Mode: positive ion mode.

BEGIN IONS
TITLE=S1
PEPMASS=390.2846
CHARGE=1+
83.0498 26 C5H7O+
101.0602 28 C5H9O2+
111.0445 100 C6H7O2+
115.0757 68 C6H11O2+
121.1015 23 C9H13+
129.0548 65 C6H9O3+
139.1119 42 C9H15O+
143.0703 72 C7H11O3+
161.0809 71 C7H13O4+
171.1380 43 C10H19O2+
END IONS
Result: Likely formula C20H36O6 ([M+NH4]+, ion C20H40NO6+). Class: Fatty Acyls. Confidence 0.96. Retention 646 s.

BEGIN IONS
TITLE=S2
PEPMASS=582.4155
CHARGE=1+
81.0705 48 C6H9+
84.0450 100 C4H6NO+
95.0862 91 C7H11+
107.0859 65 C8H11+
109.1015 51 C8H13+
121.1015 44 C9H13+
135.1170 55 C10H15+
145.1015 58
147.1170 58 C11H15+
159.1169 77 C12H15+
END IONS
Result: The ion is C36H56NO5+. Confidence 1.00. Retention 689 s.

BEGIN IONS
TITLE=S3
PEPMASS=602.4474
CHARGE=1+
85.1019 21 C6H13+
89.0603 100 C4H9O2+
95.0498 16 C6H7O+
97.0654 25 C6H9O+
105.0701 16 C8H9+
133.0862 57 C6H13O3+
184.0734 16 C9H12O4+•
206.0734 22
208.0883 24 C15H12O+•
584.3104 20
END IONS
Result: Likely formula C29H60O11 ([M+NH4]+, ion C29H64NO11+). Class: Organooxygen compounds. Confidence 0.95. Retention 600 s.
Possible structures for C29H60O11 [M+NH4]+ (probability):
CCCCCCCCCOCCOCCOCCOCCOCCOCCOCCOCCOCCOCCO 0.27
other 0.73

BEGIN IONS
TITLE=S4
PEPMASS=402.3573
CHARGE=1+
81.0704 1
85.1018 4 C6H13+
89.0603 17
95.0861 2
97.1017 1
133.0861 6
151.0966 16 C6H15O4+
283.2632 100 C18H35O2+
305.2687 16 C17H37O4+ (C6H11N lost)
402.3579 21 C23H48NO4+ precursor
END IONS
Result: Tentative composition C23H48NO4+. Confidence 0.74. Retention 622 s.

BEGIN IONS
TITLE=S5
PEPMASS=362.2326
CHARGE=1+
88.0400 6 C3H6NO2+
91.0548 12 C7H7+
105.0703 7 C8H9+
129.0701 10 C10H9+
174.0915 42 C11H12NO+
175.0755 6 C11H11O2+
192.1020 100 C11H14NO2+
210.1126 60 C11H16NO3+
344.2233 12 C21H30NO3+ (H2O lost)
362.2342 30 C21H32NO4+ precursor
END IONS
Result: The ion is C21H32NO4+. Confidence 0.99. Retention 555 s.

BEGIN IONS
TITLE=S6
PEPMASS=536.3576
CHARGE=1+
93.0704 29 C7H9+
95.0861 30 C7H11+
104.1074 100 C5H14NO+
107.0860 44 C8H11+
109.0653 25 C7H9O+
109.1017 29 C8H13+
119.0860 30 C9H11+
121.1016 29 C9H13+
133.1015 29 C10H13+
536.3589 61 C30H50NO7+ precursor
END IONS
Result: The ion is C30H50NO7+. Confidence 0.94. Retention 588 s.

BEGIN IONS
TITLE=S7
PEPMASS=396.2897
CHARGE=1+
93.0704 33 C7H9+
94.0657 39 C6H8N+
96.0813 100 C6H10N+
107.0859 22 C8H11+
119.0858 23 C9H11+
121.0651 30 C8H9O+
121.1015 31 C9H13+
136.0758 69 C8H10NO+
188.1068 26 C12H14NO+
378.2787 65
END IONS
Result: The ion is C26H38NO2+. Confidence 0.99. Retention 583 s.

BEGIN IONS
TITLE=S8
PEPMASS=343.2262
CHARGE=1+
95.0861 11 C7H11+
145.1011 9
159.1169 25 C12H15+
171.1168 12 C13H15+
185.1327 13 C14H17+
225.1646 12 C17H21+
227.1794 100 C17H23+
269.1898 10
311.2003 13
343.2253 14 C22H31O3+ precursor
END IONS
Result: The ion is C22H31O3+. Confidence 0.91. Retention 663 s.

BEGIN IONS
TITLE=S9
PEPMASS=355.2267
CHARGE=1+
93.0705 44 C7H9+
95.0861 46 C7H11+
105.0704 35 C8H9+
159.1169 33 C12H15+
175.0157 42
281.1902 37 C20H25O+ (C3H6O2 lost)
291.1956 100 C18H27O3+ (C5H4 lost)
323.1953 76
324.3263 37
355.2269 70 C23H31O3+ precursor
END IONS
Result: The ion is C23H31O3+. Confidence 1.00. Retention 645 s.

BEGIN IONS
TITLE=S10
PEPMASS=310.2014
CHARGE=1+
133.1011 6 C10H13+
191.1077 7 C12H15O2+
219.1015 6
233.1178 9 C14H17O3+ (C3H11NO lost)
233.1543 9 C15H21O2+ (C2H7NO2 lost)
247.1696 10 C16H23O2+ (CH5NO2 lost)
261.1476 7
265.1800 100 C16H25O3+ (CH3NO lost)
275.1645 9 C17H23O3+ (H2O + NH3 lost)
293.1749 12 C17H25O4+ (NH3 lost)
END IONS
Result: The ion is C17H28NO4+. Confidence 1.00. Retention 568 s.

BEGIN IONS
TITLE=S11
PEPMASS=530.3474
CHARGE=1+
81.0704 29 C6H9+
84.0450 96 C4H6NO+
85.0291 30 C4H5O2+
95.0860 40 C7H11+
121.0652 32 C8H9O+
145.1012 61
157.1014 30 C12H13+
159.1169 100 C12H15+
173.1327 46 C13H17+
369.2771 31
END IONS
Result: The ion is C31H48NO6+. Confidence 0.99. Retention 672 s.

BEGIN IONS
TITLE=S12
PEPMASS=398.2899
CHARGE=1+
85.1018 11 C6H13+
105.0704 3
117.0549 100 C5H9O3+
121.0650 8 C8H9O+
133.0650 7 C9H9O+
135.0806 4 C9H11O+
149.0963 11 C10H13O+
165.0910 3
177.0912 11 C11H13O2+
255.1226 28 C13H19O5+
END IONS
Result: The ion is C22H40NO5+. Class: Phenol ethers. Confidence 1.00. Retention 657 s.

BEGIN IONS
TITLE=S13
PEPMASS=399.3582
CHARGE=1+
84.0450 2
88.0761 2
107.0860 2
116.0710 4 C5H10NO2+
130.0864 73 C6H12NO2+
145.1010 2
161.0962 2
228.1959 100 C13H26NO2+
325.3214 3
399.3581 38 C23H47N2O3+ precursor
END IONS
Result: Likely formula C23H46N2O3 ([M+H]+, ion C23H47N2O3+). Confidence 0.90. Retention 597 s.

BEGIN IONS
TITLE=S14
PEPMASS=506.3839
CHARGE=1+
81.0704 40 C6H9+
95.0496 30 C6H7O+
95.0858 32 C7H11+
109.1014 33 C8H13+
119.0858 32 C9H11+
123.1172 34 C9H15+
127.0757 56 C7H11O2+
155.0704 100 C8H11O3+
187.0966 63 C9H15O4+
439.3258 42
END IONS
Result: Likely formula C30H48O5 ([M+NH4]+, ion C30H52NO5+). Confidence 1.00. Retention 638 s.
Possible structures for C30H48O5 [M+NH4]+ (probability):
Asiatic Acid, CC1CCC2(C(=O)O)CCC3(C)C(=CCC4C5(C)CC(O)C(O)C(C)(CO)C5CCC43C)C2C1C 0.12
other 0.88

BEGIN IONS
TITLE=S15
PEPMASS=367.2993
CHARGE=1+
81.0705 15 C6H9+
95.0861 2 C7H11+
97.1017 14 C7H13+
107.0495 3 C7H7O+
107.0858 1 C8H11+
133.1009 2 C10H13+
145.1013 2
157.1013 3 C12H13+
271.2067 2 C19H27O+ (C7H12 lost)
367.2995 100 C26H39O+ precursor
END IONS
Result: The ion is C26H39O+. Class: Steroids and steroid derivatives. Confidence 1.00. Retention 761 s.
Possible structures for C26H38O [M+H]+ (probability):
CC(C)C=CC(C)C1CCC2C3C=CC4=CC(=O)CCC4(C)C3CCC12C 0.22
CC(C)C=CC(C)C1CCC2C3C(=O)C=C4C=CCCC4(C)C3CCC12C (in silico) 0.07
other 0.71

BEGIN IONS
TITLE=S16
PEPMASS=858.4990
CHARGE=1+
85.0654 36 C5H9O+
121.0650 35 C8H9O+
131.0856 29 C10H11+
133.1013 43 C10H13+
139.0754 48 C8H11O2+
149.0962 53 C10H13O+
165.0912 31 C10H13O2+
177.0911 43 C11H13O2+
195.1017 100 C11H15O3+
213.1116 89
END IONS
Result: Likely formula C47H68O13 ([M+NH4]+, ion C47H72NO13+). Confidence 0.99. Retention 654 s.

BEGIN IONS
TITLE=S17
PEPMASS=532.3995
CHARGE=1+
81.0706 46 C6H9+
84.0450 100 C4H6NO+
85.0291 41 C4H5O2+
93.0704 25 C7H9+
95.0860 59 C7H11+
102.0554 54 C4H8NO2+
107.0860 27 C8H11+
109.1016 37 C8H13+
413.3435 38 C28H45O2+
431.3598 26
END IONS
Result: The ion is C32H54NO5+. Confidence 1.00. Retention 678 s.

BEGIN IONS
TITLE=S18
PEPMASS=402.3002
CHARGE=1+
93.0704 4
105.0704 3
107.0859 4
112.1125 5 C7H14N+
119.0859 3
145.1017 3
215.1075 3
353.1599 3
366.2793 100 C25H36NO+ (2 H2O lost)
402.3006 83 C25H40NO3+ precursor
END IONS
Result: The ion is C25H40NO3+. Confidence 0.99. Retention 535 s.

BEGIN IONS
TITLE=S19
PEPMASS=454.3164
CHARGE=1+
81.0706 37 C6H9+
95.0861 70 C7H11+
121.0651 18 C8H9O+
137.1326 75 C10H17+
159.0807 30 C11H11O+
173.0962 19
219.1018 100 C13H15O3+
233.1173 22 C14H17O3+
311.2008 19
343.2278 18 C22H31O3+
END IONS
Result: Likely formula C25H40O6 ([M+NH4]+, ion C25H44NO6+). Confidence 0.98. Retention 669 s.

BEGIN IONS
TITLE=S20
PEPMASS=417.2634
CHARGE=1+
93.0705 52 C7H9+
95.0860 66 C7H11+
105.0704 63 C8H9+
107.0859 69 C8H11+
109.1016 57 C8H13+
131.0859 80 C10H11+
149.0965 62 C10H13O+
177.0912 80 C11H13O2+
183.1021 66 C10H15O3+
417.2675 100 C25H37O5+ precursor
END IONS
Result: The ion is C25H37O5+. Confidence 1.00. Retention 647 s.

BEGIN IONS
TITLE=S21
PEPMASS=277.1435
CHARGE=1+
157.1015 29 C12H13+
165.0909 29 C10H13O2+
189.0911 32 C12H13O2+ (C4H8O2 lost)
203.1068 46 C13H15O2+ (C3H6O2 lost)
217.1223 55 C14H17O2+ (C2H4O2 lost)
231.1382 100 C15H19O2+ (CH2O2 lost)
241.1225 37 C16H17O2+ (2 H2O lost)
259.1337 78 C16H19O3+ (H2O lost)
259.1699 28
277.1444 79 C16H21O4+ precursor
END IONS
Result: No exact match. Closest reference: Terrecyclic Acid, C=C1C(=O)CC2C3CCC(C(=O)O)C12CC3(C)C ([M+H]+ 249.1485), shifted by +27.9949 (+CO). So [M+H]+ of C16H20O4. Treat the relationship as a lead only. Retention 544 s.

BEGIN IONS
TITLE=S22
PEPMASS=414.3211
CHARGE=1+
81.0707 7 C6H9+
84.0450 33
90.0558 7
95.0860 7 C7H11+
98.0608 21 C5H8NO+
109.1017 7 C8H13+
116.0710 53 C5H10NO2+
144.0657 100 C6H10NO3+
158.0811 27 C7H12NO3+
176.0918 66 C7H14NO4+
END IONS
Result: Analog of aminoadipic acid-C16:0 (CCCCCCCCCCCCCCCC(=O)NC(CCCC(=O)O)C(=O)O); mass difference +14.0157, +CH2. Ion C23H44NO5+, neutral C23H43NO5. Treat the relationship as a lead only. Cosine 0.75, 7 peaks. Retention 672 s.

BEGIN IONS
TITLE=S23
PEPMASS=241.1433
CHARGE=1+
107.0859 30 C8H11+
121.1015 100 C9H13+
125.0963 35 C8H13O+
135.1170 92 C10H15+
163.1118 46 C11H15O+ (C2H6O3 lost)
177.1275 21 C12H17O+ (CH2O2 + H2O lost)
181.1223 31 C11H17O2+ (C2H4O2 lost)
205.1224 46 C13H17O2+ (2 H2O lost)
223.1325 32
241.1440 52 C13H21O4+ precursor
END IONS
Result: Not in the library, but it fragments like 3-Butylidene-6,7-dihydroxy-4,5,6,7-tetrahydro-2-benzofuran-1(3H)-one (CCC=Cc1oc(O)c2c1CCC(O)C2O) offset by +16.0313 = +CH4. So [M+H]+ of C13H20O4. The link is tentative. Retention 499 s.

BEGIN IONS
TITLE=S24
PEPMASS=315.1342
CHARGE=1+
135.0804 3
157.1014 3
213.1023 5 C13H13N2O+
241.0973 100 C14H13N2O2+ (C3H6O2 lost)
255.1385 5
269.1537 4
283.1076 36 C16H15N2O3+ (CH4O lost)
297.1487 3
297.1852 8
315.1301 4
END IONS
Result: Likely formula C17H18N2O4 ([M+H]+, ion C17H19N2O4+). Confidence 0.92. Retention 549 s.

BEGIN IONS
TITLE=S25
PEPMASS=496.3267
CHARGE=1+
81.0706 40 C6H9+
95.0861 48 C7H11+
107.0860 45 C8H11+
121.1015 46 C9H13+
135.1170 38 C10H15+
161.1326 46 C12H17+
283.2419 40
343.2633 49 C23H35O2+
460.3064 52 C27H42NO5+ (2 H2O lost)
478.3165 100 C27H44NO6+ (H2O lost)
END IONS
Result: The ion is C27H46NO7+. Confidence 0.98. Retention 647 s.

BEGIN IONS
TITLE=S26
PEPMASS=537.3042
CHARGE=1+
95.0498 6 C6H7O+
109.0654 6 C7H9O+
109.1016 6 C8H13+
133.1015 6 C10H13+
303.1941 8 C17H28NaO3+
321.2042 7 C17H30NaO4+
393.1871 7
429.2607 12
519.2950 49 C27H44NaO8+ (H2O lost)
537.3077 100 C27H46NaO9+ precursor
END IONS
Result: Likely formula C27H46O9 ([M+Na]+, ion C27H46NaO9+). Confidence 0.95. Retention 579 s.

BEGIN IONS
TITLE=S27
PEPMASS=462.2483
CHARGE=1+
93.0705 34 C7H9+
105.0704 35 C8H9+
119.0857 36 C9H11+
133.1015 39 C10H13+
147.1165 43 C11H15+
159.1170 38 C12H15+
171.1170 38 C13H15+
173.1326 39 C13H17+
427.2097 63
444.2392 100 C25H34NO6+ (H2O lost)
END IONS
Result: The ion is C25H36NO7+. Confidence 0.91. Retention 534 s.

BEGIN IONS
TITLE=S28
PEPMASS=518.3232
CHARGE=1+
81.0705 10 C6H9+
86.0968 11 C5H12N+
95.0861 12 C7H11+
104.1075 100 C5H14NO+
107.0858 10 C8H11+
109.1019 10 C8H13+
146.9821 15 C2H5NaO4P+
313.2735 11
459.2482 59 C21H41NaO7P+ (C3H9N lost)
518.3170 18
END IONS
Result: Likely formula C24H50NO7P ([M+Na]+, ion C24H50NNaO7P+). Class: Glycerophospholipids. Confidence 0.98. Retention 616 s.

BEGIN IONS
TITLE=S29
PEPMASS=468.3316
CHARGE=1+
83.0498 18 C5H7O+
89.0603 47
95.0862 13 C7H11+
97.0655 9 C6H9O+
125.0598 16 C7H9O2+
133.0863 22
135.1171 14 C10H15+
143.0705 100 C7H11O3+
175.1485 12 C13H19+
433.2955 60 C26H41O5+ (H2O + NH3 lost)
END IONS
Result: Likely formula C26H42O6 ([M+NH4]+, ion C26H46NO6+). Confidence 0.98. Retention 653 s.

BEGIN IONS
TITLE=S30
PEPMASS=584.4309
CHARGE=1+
81.0705 48 C6H9+
84.0450 91 C4H6NO+
95.0861 100 C7H11+
102.0556 50 C4H8NO2+
107.0860 68 C8H11+
109.1015 86 C8H13+
121.1013 47 C9H13+
123.1177 39 C9H15+
189.1642 51 C14H21+
483.3846 42 C32H51O3+
END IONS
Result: The ion is C36H58NO5+. Class: Prenol lipids. Confidence 0.99. Retention 703 s.

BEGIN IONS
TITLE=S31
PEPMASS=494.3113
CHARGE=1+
84.0450 15 C4H6NO+
95.0859 5 C7H11+
116.0710 24 C5H10NO2+
119.0857 6 C9H11+
124.0759 7 C7H10NO+
156.1021 8 C8H14NO2+
248.1646 13 C15H22NO2+
459.2396 6
476.3012 87 C27H42NO6+ (H2O lost)
494.3124 100 C27H44NO7+ precursor
END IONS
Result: The ion is C27H44NO7+. Confidence 1.00. Retention 556 s.

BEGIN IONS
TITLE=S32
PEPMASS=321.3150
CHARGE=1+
81.0706 23 C6H9+
83.0861 43 C6H11+
95.0859 33 C7H11+
97.1016 39 C7H13+
109.1018 26 C8H13+
111.1173 26 C8H15+
123.1173 13 C9H15+
135.1172 13 C10H15+
303.3057 20 C22H39+ (H2O lost)
321.3147 100 C22H41O+ precursor
END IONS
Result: The ion is C22H41O+. Class: Fatty Acyls. Confidence 1.00. Retention 745 s.

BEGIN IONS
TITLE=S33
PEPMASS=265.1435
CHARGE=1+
95.0860 92 C7H11+
121.1014 21 C9H13+
123.0807 64 C8H11O+
141.0911 35 C8H13O2+
163.1117 20 C11H15O+
191.1067 100 C12H15O2+ (C3H6O2 lost)
205.1222 21 C13H17O2+ (C2H4O2 lost)
205.1589 24
233.1174 32 C14H17O3+ (CH4O lost)
233.1535 55
END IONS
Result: The ion is C15H21O4+. Confidence 1.00. Retention 598 s.

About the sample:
Source given for the study: environmental samples
MS platform: Q Exactive
Preparation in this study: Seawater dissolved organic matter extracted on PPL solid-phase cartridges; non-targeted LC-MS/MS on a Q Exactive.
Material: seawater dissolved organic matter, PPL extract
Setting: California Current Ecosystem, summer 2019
Extract: PPL solid-phase extraction
Study: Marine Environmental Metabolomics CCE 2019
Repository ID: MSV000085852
